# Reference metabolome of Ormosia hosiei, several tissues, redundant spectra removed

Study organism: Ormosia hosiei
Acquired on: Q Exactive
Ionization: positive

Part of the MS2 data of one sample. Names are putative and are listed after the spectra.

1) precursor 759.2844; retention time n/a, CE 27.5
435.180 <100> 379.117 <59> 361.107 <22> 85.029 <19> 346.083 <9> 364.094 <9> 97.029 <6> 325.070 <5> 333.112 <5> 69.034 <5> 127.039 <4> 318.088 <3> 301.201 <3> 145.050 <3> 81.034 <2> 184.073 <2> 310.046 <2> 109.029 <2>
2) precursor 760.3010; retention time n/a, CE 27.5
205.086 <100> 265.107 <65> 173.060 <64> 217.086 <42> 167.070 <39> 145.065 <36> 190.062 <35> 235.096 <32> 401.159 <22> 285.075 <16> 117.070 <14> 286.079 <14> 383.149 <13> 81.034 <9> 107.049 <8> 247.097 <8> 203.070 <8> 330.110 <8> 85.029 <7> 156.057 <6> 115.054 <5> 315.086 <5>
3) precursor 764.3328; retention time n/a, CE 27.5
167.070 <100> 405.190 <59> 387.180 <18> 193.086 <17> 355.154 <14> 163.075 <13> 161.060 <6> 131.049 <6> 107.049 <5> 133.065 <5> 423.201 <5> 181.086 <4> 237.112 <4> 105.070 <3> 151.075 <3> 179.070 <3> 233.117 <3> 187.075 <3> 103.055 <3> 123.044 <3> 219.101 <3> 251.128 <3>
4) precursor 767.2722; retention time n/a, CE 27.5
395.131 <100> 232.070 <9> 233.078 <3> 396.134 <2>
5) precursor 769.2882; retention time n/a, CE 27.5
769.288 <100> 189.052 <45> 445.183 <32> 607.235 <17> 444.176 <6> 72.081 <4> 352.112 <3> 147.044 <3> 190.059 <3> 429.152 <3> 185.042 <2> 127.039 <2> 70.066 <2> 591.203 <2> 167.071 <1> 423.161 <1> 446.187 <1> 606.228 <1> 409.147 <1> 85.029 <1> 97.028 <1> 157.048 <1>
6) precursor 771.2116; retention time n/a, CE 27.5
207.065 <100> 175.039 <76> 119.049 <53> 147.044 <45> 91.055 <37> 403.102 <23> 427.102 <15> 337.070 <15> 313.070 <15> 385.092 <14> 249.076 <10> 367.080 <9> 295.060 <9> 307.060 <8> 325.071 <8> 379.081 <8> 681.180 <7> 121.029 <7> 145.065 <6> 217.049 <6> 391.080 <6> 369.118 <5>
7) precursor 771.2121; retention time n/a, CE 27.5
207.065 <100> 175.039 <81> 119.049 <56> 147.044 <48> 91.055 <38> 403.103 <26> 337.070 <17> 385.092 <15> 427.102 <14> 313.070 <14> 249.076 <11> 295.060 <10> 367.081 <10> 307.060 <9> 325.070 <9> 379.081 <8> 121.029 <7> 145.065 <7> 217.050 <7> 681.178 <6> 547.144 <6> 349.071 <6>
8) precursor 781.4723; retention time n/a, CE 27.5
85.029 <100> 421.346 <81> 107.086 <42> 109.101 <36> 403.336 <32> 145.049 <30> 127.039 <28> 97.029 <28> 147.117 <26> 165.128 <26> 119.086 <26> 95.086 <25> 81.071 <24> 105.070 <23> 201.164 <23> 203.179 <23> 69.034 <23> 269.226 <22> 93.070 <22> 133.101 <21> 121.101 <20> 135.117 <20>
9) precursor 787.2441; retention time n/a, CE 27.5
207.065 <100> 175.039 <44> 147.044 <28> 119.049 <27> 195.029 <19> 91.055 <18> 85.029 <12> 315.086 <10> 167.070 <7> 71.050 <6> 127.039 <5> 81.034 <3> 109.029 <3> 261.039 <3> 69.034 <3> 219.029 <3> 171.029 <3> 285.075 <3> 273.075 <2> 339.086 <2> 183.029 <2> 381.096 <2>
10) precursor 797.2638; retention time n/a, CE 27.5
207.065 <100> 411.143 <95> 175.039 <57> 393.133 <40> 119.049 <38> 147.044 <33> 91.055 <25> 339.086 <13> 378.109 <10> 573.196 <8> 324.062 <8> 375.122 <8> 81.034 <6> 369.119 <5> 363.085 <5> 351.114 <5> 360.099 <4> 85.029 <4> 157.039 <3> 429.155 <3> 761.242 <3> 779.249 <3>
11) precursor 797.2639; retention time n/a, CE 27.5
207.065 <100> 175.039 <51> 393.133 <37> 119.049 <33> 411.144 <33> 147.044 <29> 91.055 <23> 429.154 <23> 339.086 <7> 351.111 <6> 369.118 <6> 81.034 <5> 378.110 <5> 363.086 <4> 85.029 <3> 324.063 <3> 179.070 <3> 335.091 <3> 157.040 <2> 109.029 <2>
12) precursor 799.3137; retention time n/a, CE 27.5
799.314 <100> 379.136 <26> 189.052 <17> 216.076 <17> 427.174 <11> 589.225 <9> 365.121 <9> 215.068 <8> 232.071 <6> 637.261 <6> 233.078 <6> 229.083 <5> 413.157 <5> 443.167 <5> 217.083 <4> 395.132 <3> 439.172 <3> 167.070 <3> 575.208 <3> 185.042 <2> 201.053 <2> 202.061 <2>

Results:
1 (759.2844): Ion C38H47O16+, likely [M+H]+ of C38H46O16; structure open.
Peaks:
69.034 = C4H5O+
85.029 = C4H5O2+
97.029 = C5H5O2+
325.070 = C18H13O6+
333.112 = C21H17O4+
361.107 = C22H17O5+
379.117 = C22H19O6+
435.180 = C26H27O6+
2 (760.3010): [M+NH4]+ of Eleutheroside E (C34H46O18); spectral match. COc1cc(C2OCC3C(c4cc(OC)c(OC5OC(CO)C(O)C(O)C5O)c(OC)c4)OCC23)cc(OC)c1OC1OC(CO)C(O)C(O)C1O No standard was run, so an isomer is possible.
Peaks:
81.034 = C5H5O+
85.029 = C4H5O2+
107.049 = C7H7O+
115.054 = C9H7+
117.070 = C9H9+
145.065 = C10H9O+
167.070 = C9H11O3+
173.060 = C11H9O2+
190.062 = C11H10O3+•
203.070 = C12H11O3+
205.086 = C12H13O3+
217.086 = C13H13O3+
235.096 = C13H15O4+
247.097 = C14H15O4+
265.107 = C14H17O5+
315.086 = C17H15O6+
383.149 = C22H23O6+
401.159 = C22H25O7+
3 (764.3328): Ion C34H54NO18+, likely [M+NH4]+ of C34H50O18; structure open.
Peaks:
107.049 = C7H7O+
131.049 = C9H7O+
133.065 = C9H9O+
161.060 = C10H9O2+
163.075 = C10H11O2+
167.070 = C9H11O3+
181.086 = C10H13O3+
193.086 = C11H13O3+
355.154 = C21H23O5+
387.180 = C22H27O6+
405.190 = C22H29O7+
423.201 = C22H31O8+
4 (767.2722): Ion formula C34H48NaO18+; adduct and structure open.
Peaks:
395.131 = C17H24NaO9+
5 (769.2882): Ion C34H50NaO18+, likely [M+Na]+ of C34H50O18; structure open.
Peaks:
127.039 = C6H7O3+
147.044 = C9H7O2+
185.042 = C6H10NaO5+
189.052 = C9H10NaO3+
429.152 = C21H26NaO8+
444.176 = C22H29NaO8+•
445.183 = C22H30NaO8+
607.235 = C28H40NaO13+
769.288 = C34H50NaO18+ (precursor)
Possible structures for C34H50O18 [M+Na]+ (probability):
0.22 COc1cc(CC(CO)C(CO)Cc2cc(OC)c(OC3OC(CO)C(O)C(O)C3O)c(OC)c2)cc(OC)c1OC1OC(CO)C(O)C(O)C1O (in silico)
0.78 not listed
6 (771.2116): Ion formula C37H39O18+; adduct and structure open.
Peaks:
91.055 = C7H7+
119.049 = C8H7O+
121.029 = C7H5O2+
145.065 = C10H9O+
147.044 = C9H7O2+
175.039 = C10H7O3+
207.065 = C11H11O4+
217.049 = C12H9O4+
249.076 = C13H13O5+
295.060 = C17H11O5+
307.060 = C18H11O5+
313.070 = C17H13O6+
325.071 = C18H13O6+
337.070 = C19H13O6+
367.080 = C20H15O7+
369.118 = C17H21O9+
379.081 = C21H15O7+
385.092 = C20H17O8+
391.080 = C22H15O7+
403.102 = C20H19O9+
427.102 = C22H19O9+
681.180 = C34H33O15+ (loss of C3H6O3)
7 (771.2121): Ion formula C37H39O18+; adduct and structure open. Class: Flavonoids.
Peaks:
91.055 = C7H7+
119.049 = C8H7O+
121.029 = C7H5O2+
145.065 = C10H9O+
147.044 = C9H7O2+
175.039 = C10H7O3+
207.065 = C11H11O4+
217.050 = C12H9O4+
249.076 = C13H13O5+
295.060 = C17H11O5+
307.060 = C18H11O5+
313.070 = C17H13O6+
325.070 = C18H13O6+
337.070 = C19H13O6+
349.071 = C20H13O6+
367.081 = C20H15O7+
379.081 = C21H15O7+
385.092 = C20H17O8+
403.103 = C20H19O9+
427.102 = C22H19O9+
547.144 = C26H27O13+
8 (781.4723): Ion formula C42H69O13+; adduct and structure open.
Peaks:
69.034 = C4H5O+
81.071 = C6H9+
85.029 = C4H5O2+
93.070 = C7H9+
95.086 = C7H11+
97.029 = C5H5O2+
105.070 = C8H9+
107.086 = C8H11+
109.101 = C8H13+
119.086 = C9H11+
121.101 = C9H13+
127.039 = C6H7O3+
133.101 = C10H13+
135.117 = C10H15+
145.049 = C6H9O4+
147.117 = C11H15+
165.128 = C11H17O+
201.164 = C15H21+
203.179 = C15H23+
269.226 = C20H29+
403.336 = C30H43+
421.346 = C30H45O+
9 (787.2441): Ion formula C38H43O18+; adduct and structure open.
Peaks:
71.050 = C4H7O+
85.029 = C4H5O2+
91.055 = C7H7+
119.049 = C8H7O+
127.039 = C6H7O3+
147.044 = C9H7O2+
167.070 = C9H11O3+
175.039 = C10H7O3+
195.029 = C9H7O5+
207.065 = C11H11O4+
315.086 = C17H15O6+
10 (797.2638): Ion C40H45O17+, likely [M+H]+ of C40H44O17; structure open.
Peaks:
81.034 = C5H5O+
91.055 = C7H7+
119.049 = C8H7O+
147.044 = C9H7O2+
175.039 = C10H7O3+
207.065 = C11H11O4+
339.086 = C19H15O6+
351.114 = C10H23O13+
363.085 = C21H15O6+
369.119 = C17H21O9+
375.122 = C23H19O5+
393.133 = C23H21O6+
411.143 = C23H23O7+
573.196 = C29H33O12+
11 (797.2639): Ion C40H45O17+, likely [M+H]+ of C40H44O17; structure open.
Peaks:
81.034 = C5H5O+
91.055 = C7H7+
119.049 = C8H7O+
147.044 = C9H7O2+
175.039 = C10H7O3+
207.065 = C11H11O4+
339.086 = C19H15O6+
363.086 = C21H15O6+
369.118 = C17H21O9+
393.133 = C23H21O6+
411.144 = C23H23O7+
429.154 = C23H25O8+
12 (799.3137): Ion C39H52NaO16+, likely [M+Na]+ of C39H52O16; structure open.
Peaks:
167.070 = C9H11O3+
185.042 = C6H10NaO5+
189.052 = C9H10NaO3+
201.053 = C10H10NaO3+
215.068 = C11H12NaO3+
216.076 = C11H13NaO3+•
217.083 = C11H14NaO3+
229.083 = C12H14NaO3+
232.071 = C11H13NaO4+•
233.078 = C11H14NaO4+
365.121 = C16H22NaO8+
379.136 = C17H24NaO8+
395.132 = C17H24NaO9+
413.157 = C21H26NaO7+
427.174 = C22H28NaO7+
439.172 = C23H28NaO7+
443.167 = C22H28NaO8+
575.208 = C27H36NaO12+
589.225 = C28H38NaO12+
637.261 = C33H42NaO11+
799.314 = C39H52NaO16+ (precursor)
